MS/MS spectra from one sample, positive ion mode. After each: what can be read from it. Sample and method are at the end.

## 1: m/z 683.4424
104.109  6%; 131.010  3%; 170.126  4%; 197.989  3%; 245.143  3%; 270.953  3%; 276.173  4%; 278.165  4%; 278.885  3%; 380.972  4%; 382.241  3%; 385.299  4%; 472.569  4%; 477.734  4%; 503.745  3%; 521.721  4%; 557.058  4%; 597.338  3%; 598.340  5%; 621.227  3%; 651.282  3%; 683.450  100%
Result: Unassigned. Retention 374 s.

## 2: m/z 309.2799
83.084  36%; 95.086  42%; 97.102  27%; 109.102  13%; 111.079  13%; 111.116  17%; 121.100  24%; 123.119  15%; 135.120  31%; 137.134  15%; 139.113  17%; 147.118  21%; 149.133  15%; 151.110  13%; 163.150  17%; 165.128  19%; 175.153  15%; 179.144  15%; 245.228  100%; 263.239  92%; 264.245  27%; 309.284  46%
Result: Likely formula C20H36O2 ([M+H]+, ion C20H37O2+). Likely class: Fatty Acyls. Retention 429 s.
Fragment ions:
  m/z 263.239 C18H31O+ (C2H6O lost)
  m/z 245.228 C18H29+ (C2H8O2 lost)
  m/z 179.144 C12H19O+
  m/z 165.128 C11H17O+
  m/z 149.133 C11H17+
  m/z 147.118 C11H15+
  m/z 139.113 C9H15O+
  m/z 111.116 C8H15+
  m/z 111.079 C7H11O+
  m/z 109.102 C8H13+
  m/z 97.102 C7H13+
  m/z 95.086 C7H11+

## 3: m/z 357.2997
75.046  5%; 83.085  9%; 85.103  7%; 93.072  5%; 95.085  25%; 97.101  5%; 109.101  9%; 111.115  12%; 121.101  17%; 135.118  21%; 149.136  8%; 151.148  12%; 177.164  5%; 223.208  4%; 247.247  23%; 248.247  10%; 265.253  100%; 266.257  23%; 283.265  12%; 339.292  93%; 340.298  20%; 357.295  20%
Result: C21H40O4, [M+H]+: MG 18:1 or an isomer (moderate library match). Belongs to monoacylglycerol. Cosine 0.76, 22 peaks. Retention 424 s.
Fragment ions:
  m/z 339.292 C21H39O3+ (H2O lost)
  m/z 283.265 C18H35O2+ (C3H6O2 lost)
  m/z 265.253 C18H33O+ (C3H8O3 lost)
  m/z 177.164 C13H21+
  m/z 151.148 C11H19+
  m/z 135.118 C10H15+
  m/z 121.101 C9H13+
  m/z 109.101 C8H13+
  m/z 97.101 C7H13+
  m/z 95.085 C7H11+
  m/z 83.085 C6H11+

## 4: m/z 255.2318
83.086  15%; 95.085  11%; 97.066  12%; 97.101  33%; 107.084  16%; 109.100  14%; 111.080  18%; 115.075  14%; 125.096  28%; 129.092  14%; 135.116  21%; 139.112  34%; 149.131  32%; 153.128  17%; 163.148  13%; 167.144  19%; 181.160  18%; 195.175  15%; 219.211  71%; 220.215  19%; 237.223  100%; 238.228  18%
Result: Composition C16H31O2+; not identified further. Retention 340 s.
Fragment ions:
  m/z 237.223 C16H29O+ (H2O lost)
  m/z 219.211 C16H27+ (2 H2O lost)
  m/z 195.175 C13H23O+ (C3H8O lost)
  m/z 181.160 C12H21O+ (C4H10O lost)
  m/z 167.144 C11H19O+ (C5H12O lost)
  m/z 153.128 C10H17O+
  m/z 139.112 C9H15O+
  m/z 135.116 C10H15+
  m/z 129.092 C7H13O2+
  m/z 125.096 C8H13O+
  m/z 115.075 C6H11O2+
  m/z 111.080 C7H11O+
  m/z 109.100 C8H13+
  m/z 97.101 C7H13+
  m/z 97.066 C6H9O+
  m/z 95.085 C7H11+
  m/z 83.086 C6H11+

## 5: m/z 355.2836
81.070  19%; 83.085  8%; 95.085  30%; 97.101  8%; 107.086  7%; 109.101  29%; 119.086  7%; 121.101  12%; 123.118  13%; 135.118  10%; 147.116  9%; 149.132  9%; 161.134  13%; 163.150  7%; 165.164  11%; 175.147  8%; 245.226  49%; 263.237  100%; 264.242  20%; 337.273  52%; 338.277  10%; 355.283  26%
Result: [M+H]+ of MG 18:2, C21H38O4; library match, given at the level the spectrum supports. Belongs to monoacylglycerol. Retention 399 s.
Fragment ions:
  m/z 355.283 C21H39O4+ (precursor)
  m/z 337.273 C21H37O3+ (H2O lost)
  m/z 263.237 C18H31O+ (C3H8O3 lost)
  m/z 245.226 C18H29+
  m/z 165.164 C12H21+
  m/z 161.134 C12H17+
  m/z 149.132 C11H17+
  m/z 147.116 C11H15+
  m/z 135.118 C10H15+
  m/z 123.118 C9H15+
  m/z 121.101 C9H13+
  m/z 119.086 C9H11+
  m/z 109.101 C8H13+
  m/z 107.086 C8H11+
  m/z 97.101 C7H13+
  m/z 95.085 C7H11+
  m/z 83.085 C6H11+
  m/z 81.070 C6H9+

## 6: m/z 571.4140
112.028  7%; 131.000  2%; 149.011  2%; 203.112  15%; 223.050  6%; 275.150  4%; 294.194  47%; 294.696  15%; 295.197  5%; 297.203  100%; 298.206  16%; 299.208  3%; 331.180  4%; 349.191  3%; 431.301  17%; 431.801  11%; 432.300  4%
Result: Composition C30H60NaO8+; not identified further. Likely class: Glycerolipids. Retention 334 s.
Fragment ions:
  m/z 297.203 C15H30NaO4+

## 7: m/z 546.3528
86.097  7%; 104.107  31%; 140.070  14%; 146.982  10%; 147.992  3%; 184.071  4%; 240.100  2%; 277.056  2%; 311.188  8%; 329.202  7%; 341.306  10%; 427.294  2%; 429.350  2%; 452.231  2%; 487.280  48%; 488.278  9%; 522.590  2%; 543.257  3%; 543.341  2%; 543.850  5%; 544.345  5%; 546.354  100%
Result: [M+Na]+ of C26H54NO7P. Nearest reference: LPC 18:0; the fit is partial. Class: lysophosphatidylcholine. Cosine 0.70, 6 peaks. Retention 420 s.
Fragment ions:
  m/z 546.354 C26H54NNaO7P+ (precursor)
  m/z 488.278 C22H44NNaO7P+ (C4H10 lost)
  m/z 487.280 C23H45NaO7P+ (C3H9N lost)
  m/z 341.306 C21H41O3+
  m/z 146.982 C2H5NaO4P+
  m/z 104.107 C5H14NO+
  m/z 86.097 C5H12N+

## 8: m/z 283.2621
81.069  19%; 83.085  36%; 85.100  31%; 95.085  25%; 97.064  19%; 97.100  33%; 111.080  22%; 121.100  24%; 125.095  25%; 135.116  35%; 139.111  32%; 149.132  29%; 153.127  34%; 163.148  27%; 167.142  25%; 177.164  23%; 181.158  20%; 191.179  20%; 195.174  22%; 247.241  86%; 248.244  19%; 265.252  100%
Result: Composition C18H35O2+; not identified further. Retention 379 s.
Fragment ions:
  m/z 265.252 C18H33O+ (H2O lost)
  m/z 247.241 C18H31+ (2 H2O lost)
  m/z 195.174 C13H23O+ (C5H12O lost)
  m/z 181.158 C12H21O+
  m/z 167.142 C11H19O+
  m/z 153.127 C10H17O+
  m/z 149.132 C11H17+
  m/z 139.111 C9H15O+
  m/z 135.116 C10H15+
  m/z 125.095 C8H13O+
  m/z 121.100 C9H13+
  m/z 111.080 C7H11O+
  m/z 97.100 C7H13+
  m/z 97.064 C6H9O+
  m/z 95.085 C7H11+
  m/z 85.100 C6H13+
  m/z 83.085 C6H11+
  m/z 81.069 C6H9+

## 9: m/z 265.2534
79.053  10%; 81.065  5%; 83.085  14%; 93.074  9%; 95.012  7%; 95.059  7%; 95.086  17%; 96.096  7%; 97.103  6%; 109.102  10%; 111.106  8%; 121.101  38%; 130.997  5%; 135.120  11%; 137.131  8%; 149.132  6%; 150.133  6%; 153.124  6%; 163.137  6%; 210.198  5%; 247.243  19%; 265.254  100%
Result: Composition C18H33O+; not identified further. Retention 425 s.
Fragment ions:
  m/z 265.254 C18H33O+ (precursor)
  m/z 247.243 C18H31+ (H2O lost)
  m/z 149.132 C11H17+
  m/z 121.101 C9H13+
  m/z 109.102 C8H13+
  m/z 95.086 C7H11+
  m/z 83.085 C6H11+
  m/z 79.053 C6H7+

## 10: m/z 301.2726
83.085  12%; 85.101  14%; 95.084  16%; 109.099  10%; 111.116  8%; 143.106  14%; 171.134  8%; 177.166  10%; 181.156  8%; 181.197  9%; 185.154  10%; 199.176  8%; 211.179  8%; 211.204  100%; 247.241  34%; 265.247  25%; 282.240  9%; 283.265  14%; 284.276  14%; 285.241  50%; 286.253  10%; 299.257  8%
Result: Likely formula C18H36O3 ([M+H]+, ion C18H37O3+). Retention 381 s.
Fragment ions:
  m/z 285.241 C17H33O3+ (CH4 lost)
  m/z 283.265 C18H35O2+ (H2O lost)
  m/z 247.241 C18H31+ (3 H2O lost)
  m/z 211.204 C14H27O+ (C4H10O2 lost)
  m/z 185.154 C11H21O2+
  m/z 181.197 C13H25+
  m/z 143.106 C8H15O2+
  m/z 111.116 C8H15+
  m/z 85.101 C6H13+
  m/z 83.085 C6H11+
Chance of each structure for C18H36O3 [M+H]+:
  2-hydroxybutyl tetradecanoate, CCCCCCCCCCCCCC(=O)OCC(O)CC 23%
  other 77%

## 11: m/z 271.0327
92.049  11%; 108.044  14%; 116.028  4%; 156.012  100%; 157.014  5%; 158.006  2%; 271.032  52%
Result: Neutral formula C9H10N4O2S2 ([M+H]+); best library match sulfamethizole, SMILES Cc1nnc(NS(=O)(=O)c2ccc(N)cc2)s1. Compound class: Benzenoids > Benzene and substituted derivatives. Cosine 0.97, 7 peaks. Retention 132 s.
Fragment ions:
  m/z 271.032 C9H11N4O2S2+ (precursor)
  m/z 156.012 C6H6NO2S+ (piece *S(=O)(=O)c1ccc(N)cc1)
  m/z 116.028 C3H6N3S+
  m/z 108.044 C6H6NO+
  m/z 92.049 C6H6N+ (piece *c1ccc(N)cc1)

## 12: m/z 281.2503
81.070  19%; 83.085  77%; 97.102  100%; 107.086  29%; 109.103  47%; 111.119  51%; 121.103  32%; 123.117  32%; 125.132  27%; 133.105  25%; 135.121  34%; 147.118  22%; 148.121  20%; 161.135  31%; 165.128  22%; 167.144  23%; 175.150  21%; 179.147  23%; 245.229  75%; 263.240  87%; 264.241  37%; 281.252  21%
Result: Composition C18H33O2+; not identified further. Likely class: Fatty Acyls. Retention 357 s.
Fragment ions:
  m/z 263.240 C18H31O+ (H2O lost)
  m/z 245.229 C18H29+ (2 H2O lost)
  m/z 167.144 C11H19O+
  m/z 165.128 C11H17O+
  m/z 147.118 C11H15+
  m/z 125.132 C9H17+
  m/z 123.117 C9H15+
  m/z 121.103 C9H13+
  m/z 107.086 C8H11+
  m/z 97.102 C7H13+
  m/z 83.085 C6H11+
  m/z 81.070 C6H9+

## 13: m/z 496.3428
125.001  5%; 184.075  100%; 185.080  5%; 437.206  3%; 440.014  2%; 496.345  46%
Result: Composition C24H51NO7P+; not identified further. Likely class: Glycerophospholipids. Retention 355 s.
Fragment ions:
  m/z 496.345 C24H51NO7P+ (precursor)
  m/z 125.001 C2H6O4P+

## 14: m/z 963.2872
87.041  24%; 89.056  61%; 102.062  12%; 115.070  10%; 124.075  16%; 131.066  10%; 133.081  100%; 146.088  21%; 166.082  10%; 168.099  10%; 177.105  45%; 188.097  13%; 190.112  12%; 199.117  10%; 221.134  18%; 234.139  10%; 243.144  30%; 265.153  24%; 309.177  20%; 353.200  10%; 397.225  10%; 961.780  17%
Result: Unknown. Retention 262 s.

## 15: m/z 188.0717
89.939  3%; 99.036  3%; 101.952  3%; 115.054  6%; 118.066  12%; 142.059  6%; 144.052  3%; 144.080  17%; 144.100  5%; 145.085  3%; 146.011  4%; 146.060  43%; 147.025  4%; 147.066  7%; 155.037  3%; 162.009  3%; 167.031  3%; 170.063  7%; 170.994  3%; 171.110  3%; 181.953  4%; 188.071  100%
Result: Composition C11H10NO2+; not identified further. Retention 52 s.
Fragment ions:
  m/z 188.071 C11H10NO2+ (precursor)
  m/z 146.060 C9H8NO+ (C2H2O lost)
  m/z 144.080 C10H10N+ (CO2 lost)
  m/z 118.066 C8H8N+ (C3H2O2 lost)
  m/z 115.054 C9H7+ (C2H3NO2 lost)

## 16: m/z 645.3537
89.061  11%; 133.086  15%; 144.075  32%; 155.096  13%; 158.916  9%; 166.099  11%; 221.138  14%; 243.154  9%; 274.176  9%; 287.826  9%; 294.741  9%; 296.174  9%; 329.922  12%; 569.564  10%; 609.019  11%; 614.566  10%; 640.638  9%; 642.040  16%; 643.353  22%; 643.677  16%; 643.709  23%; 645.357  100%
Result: No annotation. Retention 232 s.

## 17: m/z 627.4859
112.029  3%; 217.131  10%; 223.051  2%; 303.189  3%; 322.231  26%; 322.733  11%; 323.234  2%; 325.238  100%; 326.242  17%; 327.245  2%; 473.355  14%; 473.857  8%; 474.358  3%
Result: Composition C34H68NaO8+; not identified further. Likely class: Glycerolipids. Retention 377 s.

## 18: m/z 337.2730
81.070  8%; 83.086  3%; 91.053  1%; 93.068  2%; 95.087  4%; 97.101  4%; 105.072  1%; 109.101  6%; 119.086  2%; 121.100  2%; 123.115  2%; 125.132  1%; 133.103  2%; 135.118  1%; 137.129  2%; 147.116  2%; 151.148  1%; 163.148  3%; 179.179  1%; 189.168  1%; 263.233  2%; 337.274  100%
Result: Composition C21H37O3+; not identified further. Retention 399 s.
Fragment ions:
  m/z 337.274 C21H37O3+ (precursor)
  m/z 179.179 C13H23+
  m/z 163.148 C12H19+
  m/z 151.148 C11H19+
  m/z 135.118 C10H15+
  m/z 133.103 C10H13+
  m/z 125.132 C9H17+
  m/z 121.100 C9H13+
  m/z 119.086 C9H11+
  m/z 109.101 C8H13+
  m/z 97.101 C7H13+
  m/z 95.087 C7H11+
  m/z 91.053 C7H7+
  m/z 83.086 C6H11+
  m/z 81.070 C6H9+

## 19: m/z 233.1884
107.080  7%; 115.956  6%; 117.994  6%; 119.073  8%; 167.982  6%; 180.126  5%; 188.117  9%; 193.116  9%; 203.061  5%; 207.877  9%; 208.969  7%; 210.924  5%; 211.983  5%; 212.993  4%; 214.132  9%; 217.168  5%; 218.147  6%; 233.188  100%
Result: Not annotated. Retention 318 s.

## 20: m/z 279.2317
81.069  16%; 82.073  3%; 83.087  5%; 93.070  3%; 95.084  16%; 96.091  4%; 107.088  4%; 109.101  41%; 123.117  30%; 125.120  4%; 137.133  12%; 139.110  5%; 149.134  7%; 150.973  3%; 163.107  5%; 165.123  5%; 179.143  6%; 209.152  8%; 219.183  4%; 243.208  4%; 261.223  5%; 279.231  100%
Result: Composition C18H31O2+; not identified further. Retention 338 s.
Fragment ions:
  m/z 279.231 C18H31O2+ (precursor)
  m/z 261.223 C18H29O+ (H2O lost)
  m/z 179.143 C12H19O+
  m/z 149.134 C11H17+
  m/z 137.133 C10H17+
  m/z 123.117 C9H15+
  m/z 109.101 C8H13+
  m/z 93.070 C7H9+
  m/z 83.087 C6H11+
  m/z 81.069 C6H9+

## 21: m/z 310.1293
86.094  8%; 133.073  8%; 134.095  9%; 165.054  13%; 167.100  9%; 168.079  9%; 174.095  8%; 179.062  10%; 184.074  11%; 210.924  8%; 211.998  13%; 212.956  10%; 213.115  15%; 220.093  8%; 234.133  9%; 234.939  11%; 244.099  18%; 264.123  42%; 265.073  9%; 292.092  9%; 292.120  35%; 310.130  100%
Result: Ion formula probably C15H20NO6+. Retention 32 s.
Fragment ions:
  m/z 310.130 C15H20NO6+ (precursor)
  m/z 292.120 C15H18NO5+ (H2O lost)
  m/z 265.073 C13H13O6+ (C2H7N lost)
  m/z 264.123 C14H18NO4+ (CH2O2 lost)
  m/z 244.099 C14H14NO3+ (CH6O3 lost)
  m/z 165.054 C9H9O3+

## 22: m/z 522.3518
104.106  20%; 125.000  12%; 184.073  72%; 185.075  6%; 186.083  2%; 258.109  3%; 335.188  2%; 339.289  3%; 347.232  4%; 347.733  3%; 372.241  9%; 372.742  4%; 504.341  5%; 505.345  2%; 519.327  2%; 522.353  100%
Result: C26H52NO7P, [M+H]+: LPC 18:1 or an isomer (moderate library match). (lysophosphatidylcholine). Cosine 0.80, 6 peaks. Retention 378 s.
Fragment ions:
  m/z 522.353 C26H53NO7P+ (precursor)
  m/z 339.289 C21H39O3+
  m/z 258.109 C8H21NO6P+
  m/z 184.073 C5H15NO4P+
  m/z 125.000 C2H6O4P+
  m/z 104.106 C5H14NO+

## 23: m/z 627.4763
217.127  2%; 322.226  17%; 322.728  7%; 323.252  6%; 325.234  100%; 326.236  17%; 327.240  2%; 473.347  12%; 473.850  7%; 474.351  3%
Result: Composition C34H68NaO8+; not identified further. Likely class: Glycerolipids. Retention 382 s.
Fragment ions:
  m/z 325.234 C17H34NaO4+

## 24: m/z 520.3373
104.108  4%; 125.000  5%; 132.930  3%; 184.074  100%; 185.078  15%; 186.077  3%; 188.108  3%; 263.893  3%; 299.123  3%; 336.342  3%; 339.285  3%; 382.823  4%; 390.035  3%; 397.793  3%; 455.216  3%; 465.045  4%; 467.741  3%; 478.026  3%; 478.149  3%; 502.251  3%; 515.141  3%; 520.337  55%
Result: Fragments are those of a lysophosphatidylcholine. Mass fits LPC 18:2, C26H50NO7P, as [M+H]+. The chain is known only by its carbons and double bonds. Retention 343 s.
Fragment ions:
  m/z 520.337 C26H51NO7P+ (precursor)
  m/z 184.074 C5H15NO4P+
  m/z 125.000 C2H6O4P+
  m/z 104.108 C5H14NO+

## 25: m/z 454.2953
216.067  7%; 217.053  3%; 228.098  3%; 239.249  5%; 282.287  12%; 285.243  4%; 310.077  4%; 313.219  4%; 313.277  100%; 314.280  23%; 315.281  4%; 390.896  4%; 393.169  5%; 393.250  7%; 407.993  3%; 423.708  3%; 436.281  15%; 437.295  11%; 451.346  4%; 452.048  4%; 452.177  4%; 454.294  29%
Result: [M+H]+ of LPE 16:0, C21H44NO7P (rule-based lipid annotation). Retention 353 s.
Fragment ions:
  m/z 454.294 C21H45NO7P+ (precursor)
  m/z 436.281 C21H43NO6P+ (H2O lost)

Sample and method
Species: Homo sapiens
Mass spectrometer: impact
Time: day 2
Extract: ethanol-water (9:1)
Method: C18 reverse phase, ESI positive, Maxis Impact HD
Material: feces
Clinical group: healthy
Study: Malawi Legume Study
Tags: Stool, metabolomics
Accession: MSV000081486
